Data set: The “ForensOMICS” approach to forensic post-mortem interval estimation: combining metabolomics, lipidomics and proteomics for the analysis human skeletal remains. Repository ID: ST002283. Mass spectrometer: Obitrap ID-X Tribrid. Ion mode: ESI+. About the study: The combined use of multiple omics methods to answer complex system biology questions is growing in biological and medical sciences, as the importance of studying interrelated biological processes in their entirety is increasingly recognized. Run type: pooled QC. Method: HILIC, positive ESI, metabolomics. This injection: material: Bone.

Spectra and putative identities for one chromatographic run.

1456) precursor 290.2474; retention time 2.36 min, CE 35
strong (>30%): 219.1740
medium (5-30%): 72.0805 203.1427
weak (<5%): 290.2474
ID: Composition C19H32NO+; not identified further. Likely class: Benzene and substituted derivatives. Estimated probability 0.99.
Peaks: 290.2474: C19H32NO+ (precursor); 219.1740: C15H23O+ (loss of C4H9N); 203.1427: C14H19O+ (loss of C5H13N); 72.0805: C4H10N+

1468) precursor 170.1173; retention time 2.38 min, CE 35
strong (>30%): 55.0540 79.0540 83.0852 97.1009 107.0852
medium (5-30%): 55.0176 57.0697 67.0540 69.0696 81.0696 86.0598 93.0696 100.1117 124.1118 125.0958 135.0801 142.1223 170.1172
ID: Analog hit: Azelaic acid | O=C(O)CCCCCCCC(=O)O | [M+H-H2O]+ | delta -0.9840 | +HN -O. That gives C9H16NO2+. Suggests O replaced by NH (such as acid to amide). The link is tentative.
Peaks: 170.1172: C9H16NO2+ (precursor); 135.0801: C9H11O+ (loss of H2O + NH3); 125.0958: C8H13O+ (loss of CH3NO); 124.1118: C8H14N+ (loss of CH2O2); 107.0852: C8H11+ (loss of CH5NO2); 100.1117: C6H14N+ (loss of C3H2O2); 97.1009: C7H13+ (loss of C2H3NO2); 93.0696: C7H9+ (loss of C2H7NO2); 86.0598: C4H8NO+ (loss of C5H8O); 83.0852: C6H11+ (loss of C3H5NO2); 81.0696: C6H9+ (loss of C3H7NO2); 79.0540: C6H7+ (loss of C3H9NO2); 69.0696: C5H9+; 67.0540: C5H7+; 55.0540: C4H7+; 55.0176: C3H3O+

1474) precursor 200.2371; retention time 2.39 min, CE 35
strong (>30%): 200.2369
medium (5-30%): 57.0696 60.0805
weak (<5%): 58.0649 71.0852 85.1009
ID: Composition C13H30N+; not identified further. Estimated probability 1.00.
Peaks: 200.2369: C13H30N+ (precursor); 85.1009: C6H13+; 71.0852: C5H11+; 60.0805: C3H10N+; 58.0649: C3H8N+; 57.0696: C4H9+

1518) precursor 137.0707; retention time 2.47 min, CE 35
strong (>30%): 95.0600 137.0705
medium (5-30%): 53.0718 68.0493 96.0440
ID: Composition C7H9N2O+; not identified further. Estimated probability 1.00.
Peaks: 137.0705: C7H9N2O+ (precursor); 96.0440: C5H6NO+ (loss of C2H3N); 95.0600: C5H7N2+ (loss of C2H2O); 68.0493: C4H6N+ (loss of C3H3NO)

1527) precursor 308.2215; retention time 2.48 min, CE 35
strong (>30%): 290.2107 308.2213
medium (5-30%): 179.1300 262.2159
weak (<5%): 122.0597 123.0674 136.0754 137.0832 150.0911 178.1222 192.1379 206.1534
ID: Likely formula C18H29NO3 ([M+H]+, ion C18H30NO3+). Estimated probability 0.99.
Peaks: 308.2213: C18H30NO3+ (precursor); 290.2107: C18H28NO2+ (loss of H2O); 262.2159: C17H28NO+ (loss of CH2O2); 192.1379: C12H18NO+; 179.1300: C11H17NO+•; 136.0754: C8H10NO+; 122.0597: C7H8NO+

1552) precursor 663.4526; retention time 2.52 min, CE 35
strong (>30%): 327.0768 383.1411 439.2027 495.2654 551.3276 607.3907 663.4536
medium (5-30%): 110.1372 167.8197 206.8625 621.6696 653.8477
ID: Formula C42H63O4P, ion [M+H]+. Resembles Tris(2,4-di-tert-butylphenyl)phosphate (CC(C)(C)c1ccc(OP(=O)(Oc2ccc(C(C)(C)C)cc2C(C)(C)C)Oc2ccc(C(C)(C)C)cc2C(C)(C)C)c(C(C)(C)C)c1) but not peak for peak; possibly an isomer.
Peaks: 663.4536: C42H64O4P+ (precursor); 607.3907: C38H56O4P+ (loss of C4H8); 551.3276: C34H48O4P+; 495.2654: C30H40O4P+; 439.2027: C26H32O4P+

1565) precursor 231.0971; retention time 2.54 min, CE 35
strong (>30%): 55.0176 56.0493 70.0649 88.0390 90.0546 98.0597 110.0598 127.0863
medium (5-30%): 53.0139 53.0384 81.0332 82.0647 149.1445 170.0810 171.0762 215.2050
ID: Composition C9H15N2O5+; not identified further. Estimated probability 0.99.
Peaks: 171.0762: C7H11N2O3+ (loss of C2H4O2); 170.0810: C8H12NO3+ (loss of CH3NO2); 127.0863: C6H11N2O+; 110.0598: C6H8NO+; 98.0597: C5H8NO+; 90.0546: C3H8NO2+; 88.0390: C3H6NO2+; 82.0647: C5H8N+; 81.0332: C5H5O+; 70.0649: C4H8N+; 56.0493: C3H6N+; 55.0176: C3H3O+; 53.0384: C4H5+; 53.0139: C2HN2+

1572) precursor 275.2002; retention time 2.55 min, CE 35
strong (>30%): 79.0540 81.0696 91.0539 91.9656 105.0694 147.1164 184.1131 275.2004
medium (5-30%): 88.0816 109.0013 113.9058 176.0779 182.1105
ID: Composition C18H27O2+; not identified further. Possibly formed in the source. Estimated probability 0.99.
Peaks: 275.2004: C18H27O2+ (precursor); 147.1164: C11H15+; 105.0694: C8H9+; 91.0539: C7H7+; 81.0696: C6H9+; 79.0540: C6H7+

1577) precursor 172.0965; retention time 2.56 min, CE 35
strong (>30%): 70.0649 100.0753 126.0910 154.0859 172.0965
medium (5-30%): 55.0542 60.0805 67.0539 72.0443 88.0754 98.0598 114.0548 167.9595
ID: Likely formula C8H13NO3 ([M+H]+, ion C8H14NO3+). Estimated probability 0.71.
Peaks: 172.0965: C8H14NO3+ (precursor); 154.0859: C8H12NO2+ (loss of H2O); 126.0910: C7H12NO+ (loss of CH2O2); 114.0548: C5H8NO2+ (loss of C3H6O); 100.0753: C5H10NO+ (loss of C3H4O2); 98.0598: C5H8NO+ (loss of C3H6O2); 88.0754: C4H10NO+ (loss of C4H4O2); 72.0443: C3H6NO+; 70.0649: C4H8N+; 67.0539: C5H7+; 60.0805: C3H10N+; 55.0542: C4H7+

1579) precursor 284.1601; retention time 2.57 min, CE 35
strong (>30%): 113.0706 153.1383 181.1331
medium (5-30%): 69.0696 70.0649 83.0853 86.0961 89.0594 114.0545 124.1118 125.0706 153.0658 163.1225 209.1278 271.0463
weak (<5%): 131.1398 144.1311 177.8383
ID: Best ion formula, uncertain: C13H22N3O4+. This ion alone may not settle the call. Estimated probability 0.67.
Peaks: 209.1278: C11H17N2O2+ (loss of C2H5NO2); 181.1331: C10H17N2O+; 163.1225: C10H15N2+; 153.1383: C9H17N2+; 153.0658: C7H9N2O2+; 125.0706: C6H9N2O+; 124.1118: C8H14N+; 114.0545: C5H8NO2+; 113.0706: C5H9N2O+; 89.0594: C4H9O2+; 86.0961: C5H12N+; 83.0853: C6H11+; 70.0649: C4H8N+; 69.0696: C5H9+

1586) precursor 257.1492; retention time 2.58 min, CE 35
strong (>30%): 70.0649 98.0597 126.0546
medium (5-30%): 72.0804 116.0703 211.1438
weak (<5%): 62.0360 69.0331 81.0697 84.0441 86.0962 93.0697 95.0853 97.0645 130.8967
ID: Likely formula C12H20N2O4 ([M+H]+, ion C12H21N2O4+). Estimated probability 0.89.
Peaks: 211.1438: C11H19N2O2+ (loss of CH2O2); 126.0546: C6H8NO2+; 116.0703: C5H10NO2+; 98.0597: C5H8NO+; 86.0962: C5H12N+; 72.0804: C4H10N+; 70.0649: C4H8N+
Candidates for C12H20N2O4 [M+H]+, with the chance of each: CCC(C)C(NC(=O)CN1CCCC1=O)C(=O)O, p=16%; CCC(C)C(NC(=O)C1CCCN1C=O)C(=O)O (in silico), p=12%; other, p=72%

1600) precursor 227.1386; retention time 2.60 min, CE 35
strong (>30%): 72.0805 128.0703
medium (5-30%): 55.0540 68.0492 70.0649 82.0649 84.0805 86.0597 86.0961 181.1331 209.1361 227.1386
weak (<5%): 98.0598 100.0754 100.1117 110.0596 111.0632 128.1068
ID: Likely formula C11H18N2O3 ([M+H]+, ion C11H19N2O3+). Estimated probability 0.86.
Peaks: 227.1386: C11H19N2O3+ (precursor); 181.1331: C10H17N2O+ (loss of CH2O2); 128.1068: C7H14NO+ (loss of C4H5NO2); 128.0703: C6H10NO2+ (loss of C5H9NO); 110.0596: C6H8NO+; 98.0598: C5H8NO+; 86.0961: C5H12N+; 86.0597: C4H8NO+; 84.0805: C5H10N+; 82.0649: C5H8N+; 72.0805: C4H10N+; 70.0649: C4H8N+; 68.0492: C4H6N+; 55.0540: C4H7+

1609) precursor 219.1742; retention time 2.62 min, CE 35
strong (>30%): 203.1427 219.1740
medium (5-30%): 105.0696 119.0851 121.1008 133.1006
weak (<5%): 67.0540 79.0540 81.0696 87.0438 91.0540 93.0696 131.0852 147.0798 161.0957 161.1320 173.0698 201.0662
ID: Composition C15H23O+; not identified further. Possibly formed in the source. Estimated probability 1.00.
Peaks: 219.1740: C15H23O+ (precursor); 203.1427: C14H19O+ (loss of CH4); 161.1320: C12H17+ (loss of C3H6O); 161.0957: C11H13O+ (loss of C4H10); 147.0798: C10H11O+ (loss of C5H12); 133.1006: C10H13+ (loss of C5H10O); 131.0852: C10H11+ (loss of C5H12O); 121.1008: C9H13+ (loss of C6H10O); 119.0851: C9H11+; 105.0696: C8H9+; 93.0696: C7H9+; 91.0540: C7H7+; 81.0696: C6H9+; 79.0540: C6H7+; 67.0540: C5H7+

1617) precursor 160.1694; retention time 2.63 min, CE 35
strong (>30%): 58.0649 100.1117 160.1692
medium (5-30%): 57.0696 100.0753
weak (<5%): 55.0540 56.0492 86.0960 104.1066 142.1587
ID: Likely formula C9H21NO ([M+H]+, ion C9H22NO+). Estimated probability 0.98.
Peaks: 160.1692: C9H22NO+ (precursor); 142.1587: C9H20N+ (loss of H2O); 100.1117: C6H14N+ (loss of C3H8O); 58.0649: C3H8N+; 57.0696: C4H9+
Candidates for C9H21NO [M+H]+, with the chance of each: 4-[butyl(methyl)amino]butan-2-ol, CCCCN(C)CCC(C)O (in silico), p=15%; other, p=85%

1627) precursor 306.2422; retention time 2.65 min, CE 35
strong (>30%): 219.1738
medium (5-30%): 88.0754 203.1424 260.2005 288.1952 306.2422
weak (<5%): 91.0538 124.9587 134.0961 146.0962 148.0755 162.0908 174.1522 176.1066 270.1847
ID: Composition C19H32NO2+; not identified further. Estimated probability 1.00.
Peaks: 306.2422: C19H32NO2+ (precursor); 260.2005: C17H26NO+ (loss of C2H6O); 219.1738: C15H23O+ (loss of C4H9NO); 203.1424: C14H19O+; 88.0754: C4H10NO+

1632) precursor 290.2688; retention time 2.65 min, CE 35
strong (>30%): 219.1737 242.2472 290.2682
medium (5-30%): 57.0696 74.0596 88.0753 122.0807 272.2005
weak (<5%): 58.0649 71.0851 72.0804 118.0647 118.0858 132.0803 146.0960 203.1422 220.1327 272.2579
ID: Composition C16H36NO3+; not identified further. Estimated probability 0.98.
Peaks: 290.2682: C16H36NO3+ (precursor); 272.2579: C16H34NO2+ (loss of H2O); 242.2472: C15H32NO+ (loss of CH4O2); 122.0807: C4H12NO3+; 118.0858: C5H12NO2+; 88.0753: C4H10NO+; 74.0596: C3H8NO+; 72.0804: C4H10N+; 71.0851: C5H11+; 58.0649: C3H8N+; 57.0696: C4H9+
Candidates for C16H36NO3 [M]+, with the chance of each: dodecyl-hydroxy-bis(2-hydroxyethyl)azanium, CCCCCCCCCCCC[N+](O)(CCO)CCO, p=38%; CCCCCCCCCCCC[N+](CO)(CO)CCO (in silico), p=4%; other, p=58%

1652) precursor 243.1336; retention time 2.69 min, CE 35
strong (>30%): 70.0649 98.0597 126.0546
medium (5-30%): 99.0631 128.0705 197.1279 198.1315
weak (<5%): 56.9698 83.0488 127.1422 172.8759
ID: Likely formula C11H18N2O4 ([M+H]+, ion C11H19N2O4+). Likely class: Carboxylic acids and derivatives. Estimated probability 0.99.
Peaks: 197.1279: C10H17N2O2+ (loss of CH2O2); 128.0705: C6H10NO2+; 126.0546: C6H8NO2+; 98.0597: C5H8NO+; 83.0488: C5H7O+; 70.0649: C4H8N+
Candidates for C11H18N2O4 [M+H]+, with the chance of each: CC(C)C(NC(=O)CN1CCCC1=O)C(=O)O, p=8%; CC(C)C(NC(=O)C1CCCN1C=O)C(=O)O (in silico), p=5%; other, p=87%

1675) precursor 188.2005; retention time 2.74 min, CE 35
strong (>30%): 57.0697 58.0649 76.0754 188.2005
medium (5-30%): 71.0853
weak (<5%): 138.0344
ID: Likely formula C11H25NO ([M+H]+, ion C11H26NO+). Estimated probability 1.00.
Peaks: 188.2005: C11H26NO+ (precursor); 76.0754: C3H10NO+; 71.0853: C5H11+; 58.0649: C3H8N+; 57.0697: C4H9+

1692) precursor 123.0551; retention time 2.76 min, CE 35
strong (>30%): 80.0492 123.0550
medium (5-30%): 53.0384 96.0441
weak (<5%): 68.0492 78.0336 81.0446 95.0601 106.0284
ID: [M+H]+ of Nicotinamide (C6H6N2O); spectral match. NC(=O)c1cccnc1 Regioisomers cannot be ruled out by MS2.
Peaks: 123.0550: C6H7N2O+ (precursor); 106.0284: C6H4NO+ (loss of NH3); 96.0441: C5H6NO+ (loss of HCN); 80.0492: C5H6N+ (loss of HNCO); 78.0336: C5H4N+ (loss of CH3NO); 68.0492: C4H6N+ (loss of C2HNO); 53.0384: C4H5+ (loss of C2H2N2O)

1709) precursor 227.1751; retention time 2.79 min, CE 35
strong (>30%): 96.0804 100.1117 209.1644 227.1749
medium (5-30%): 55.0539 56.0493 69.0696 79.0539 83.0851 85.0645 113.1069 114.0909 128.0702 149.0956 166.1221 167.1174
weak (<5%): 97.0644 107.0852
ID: Composition C12H23N2O2+; not identified further. Estimated probability 0.98.
Peaks: 227.1749: C12H23N2O2+ (precursor); 209.1644: C12H21N2O+ (loss of H2O); 167.1174: C9H15N2O+ (loss of C3H8O); 166.1221: C10H16NO+ (loss of C2H7NO); 149.0956: C10H13O+ (loss of C2H10N2O); 128.0702: C6H10NO2+ (loss of C6H13N); 114.0909: C6H12NO+; 113.1069: C6H13N2+; 107.0852: C8H11+; 100.1117: C6H14N+; 96.0804: C6H10N+; 85.0645: C5H9O+; 83.0851: C6H11+; 79.0539: C6H7+; 69.0696: C5H9+; 56.0493: C3H6N+; 55.0539: C4H7+

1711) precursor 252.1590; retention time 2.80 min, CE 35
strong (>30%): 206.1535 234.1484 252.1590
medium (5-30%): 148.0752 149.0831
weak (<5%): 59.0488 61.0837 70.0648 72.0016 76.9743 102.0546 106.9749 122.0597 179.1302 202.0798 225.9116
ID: Likely formula C14H21NO3 ([M+H]+, ion C14H22NO3+). Estimated probability 0.98.
Peaks: 252.1590: C14H22NO3+ (precursor); 234.1484: C14H20NO2+ (loss of H2O); 206.1535: C13H20NO+ (loss of CH2O2); 149.0831: C9H11NO+•; 148.0752: C9H10NO+

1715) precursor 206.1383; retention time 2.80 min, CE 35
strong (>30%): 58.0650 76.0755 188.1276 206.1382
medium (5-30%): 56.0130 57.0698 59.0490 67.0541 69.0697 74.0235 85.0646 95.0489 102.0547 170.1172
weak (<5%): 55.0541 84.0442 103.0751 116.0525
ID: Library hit: Dexpanthenol; C9H19NO4; [M+H]+; C(=O)(NCCCO)C(O)C(C)(C)CO.
Peaks: 206.1382: C9H20NO4+ (precursor); 188.1276: C9H18NO3+ (loss of H2O); 170.1172: C9H16NO2+ (loss of 2 H2O); 103.0751: C5H11O2+ (piece *C(O)C(C)(C)CO); 102.0547: C4H8NO2+ (piece *C(=O)NCCCO); 95.0489: C6H7O+; 85.0646: C5H9O+; 84.0442: C4H6NO+; 76.0755: C3H10NO+; 74.0235: C2H4NO2+; 69.0697: C5H9+; 67.0541: C5H7+; 59.0490: C3H7O+; 58.0650: C3H8N+; 57.0698: C4H9+; 56.0130: C2H2NO+

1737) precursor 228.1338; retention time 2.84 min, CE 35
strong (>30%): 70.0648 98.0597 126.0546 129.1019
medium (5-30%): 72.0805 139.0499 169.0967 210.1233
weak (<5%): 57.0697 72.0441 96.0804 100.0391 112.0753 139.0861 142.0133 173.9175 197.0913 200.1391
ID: Likely formula C10H17N3O3 ([M+H]+, ion C10H18N3O3+). Estimated probability 0.80.
Peaks: 210.1233: C10H16N3O2+ (loss of H2O); 197.0913: C9H13N2O3+ (loss of CH5N); 169.0967: C8H13N2O2+ (loss of C2H5NO); 139.0861: C7H11N2O+ (loss of C3H7NO2); 139.0499: C6H7N2O2+ (loss of C4H11NO); 129.1019: C6H13N2O+ (loss of C4H5NO2); 126.0546: C6H8NO2+; 98.0597: C5H8NO+; 72.0805: C4H10N+; 70.0648: C4H8N+; 57.0697: C4H9+
Candidates for C10H17N3O3 [M+H]+, with the chance of each: CNC(=O)C(C)NC(=O)C1CCCN1C=O (in silico), p=20%; other, p=80%

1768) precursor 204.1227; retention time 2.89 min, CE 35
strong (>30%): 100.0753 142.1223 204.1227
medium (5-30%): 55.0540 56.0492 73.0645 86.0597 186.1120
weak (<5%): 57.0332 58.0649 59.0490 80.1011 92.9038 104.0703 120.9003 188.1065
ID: Composition C9H18NO4+; not identified further. Estimated probability 1.00.
Peaks: 204.1227: C9H18NO4+ (precursor); 186.1120: C9H16NO3+ (loss of H2O); 142.1223: C8H16NO+ (loss of CH2O3); 100.0753: C5H10NO+; 86.0597: C4H8NO+; 73.0645: C4H9O+; 59.0490: C3H7O+; 58.0649: C3H8N+; 56.0492: C3H6N+; 55.0540: C4H7+

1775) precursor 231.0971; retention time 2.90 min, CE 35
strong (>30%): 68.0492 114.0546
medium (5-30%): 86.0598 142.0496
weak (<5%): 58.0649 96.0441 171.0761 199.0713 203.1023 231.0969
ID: Likely formula C9H14N2O5 ([M+H]+, ion C9H15N2O5+). Estimated probability 0.98.
Peaks: 231.0969: C9H15N2O5+ (precursor); 203.1023: C8H15N2O4+ (loss of CO); 142.0496: C6H8NO3+ (loss of C3H7NO2); 114.0546: C5H8NO2+; 86.0598: C4H8NO+; 68.0492: C4H6N+; 58.0649: C3H8N+
Candidates for C9H14N2O5 [M+H]+, with the chance of each: COC(=O)CNC(=O)C1CC(O)CN1C=O (in silico), p=15%; CC(NC(=O)C1CC(O)CN1C=O)C(=O)O (in silico), p=3%; other, p=82%

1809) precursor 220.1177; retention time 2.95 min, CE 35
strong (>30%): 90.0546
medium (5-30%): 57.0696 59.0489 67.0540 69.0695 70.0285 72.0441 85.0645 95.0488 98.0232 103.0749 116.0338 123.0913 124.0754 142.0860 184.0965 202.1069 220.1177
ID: [M+H]+ of pantothenic acid (C9H17NO5); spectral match. CC(C)(CO)C(O)C(=O)NCCC(=O)O.
Peaks: 220.1177: C9H18NO5+ (precursor); 202.1069: C9H16NO4+ (loss of H2O); 184.0965: C9H14NO3+ (loss of 2 H2O); 142.0860: C7H12NO2+ (loss of C2H6O3); 124.0754: C7H10NO+ (loss of C2H8O4); 116.0338: C4H6NO3+ (piece *C(=O)NCCC(=O)O); 103.0749: C5H11O2+ (piece *C(O)C(C)(C)CO); 98.0232: C4H4NO2+; 95.0488: C6H7O+; 90.0546: C3H8NO2+; 85.0645: C5H9O+; 72.0441: C3H6NO+; 70.0285: C3H4NO+; 69.0695: C5H9+; 67.0540: C5H7+; 59.0489: C3H7O+; 57.0696: C4H9+

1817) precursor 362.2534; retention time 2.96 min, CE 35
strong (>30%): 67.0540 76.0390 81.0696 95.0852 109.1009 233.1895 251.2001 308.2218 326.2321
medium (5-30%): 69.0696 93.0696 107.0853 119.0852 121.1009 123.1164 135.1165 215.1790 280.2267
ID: Composition C18H36NO6+; not identified further. Likely class: Carboxylic acids and derivatives. Estimated probability 1.00.
Peaks: 326.2321: C18H32NO4+ (loss of 2 H2O); 308.2218: C18H30NO3+ (loss of 3 H2O); 280.2267: C17H30NO2+ (loss of CH6O4); 251.2001: C16H27O2+; 233.1895: C16H25O+; 215.1790: C16H23+; 135.1165: C10H15+; 123.1164: C9H15+; 121.1009: C9H13+; 119.0852: C9H11+; 109.1009: C8H13+; 107.0853: C8H11+; 95.0852: C7H11+; 93.0696: C7H9+; 81.0696: C6H9+; 76.0390: C2H6NO2+; 69.0696: C5H9+; 67.0540: C5H7+

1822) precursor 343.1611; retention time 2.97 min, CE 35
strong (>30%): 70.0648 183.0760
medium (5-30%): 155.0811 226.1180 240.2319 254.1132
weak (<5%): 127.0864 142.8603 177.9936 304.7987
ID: Composition C14H23N4O6+; not identified further. Estimated probability 0.92.
Peaks: 254.1132: C11H16N3O4+ (loss of C3H7NO2); 226.1180: C10H16N3O3+; 183.0760: C8H11N2O3+; 155.0811: C7H11N2O2+; 70.0648: C4H8N+

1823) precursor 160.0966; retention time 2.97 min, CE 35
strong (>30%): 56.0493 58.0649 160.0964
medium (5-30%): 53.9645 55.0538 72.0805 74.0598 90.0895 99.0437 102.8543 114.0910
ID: Likely formula C7H13NO3 ([M+H]+, ion C7H14NO3+). Estimated probability 0.96.
Peaks: 160.0964: C7H14NO3+ (precursor); 114.0910: C6H12NO+ (loss of CH2O2); 99.0437: C5H7O2+ (loss of C2H7NO); 74.0598: C3H8NO+ (loss of C4H6O2); 72.0805: C4H10N+ (loss of C3H4O3); 58.0649: C3H8N+; 56.0493: C3H6N+; 55.0538: C4H7+
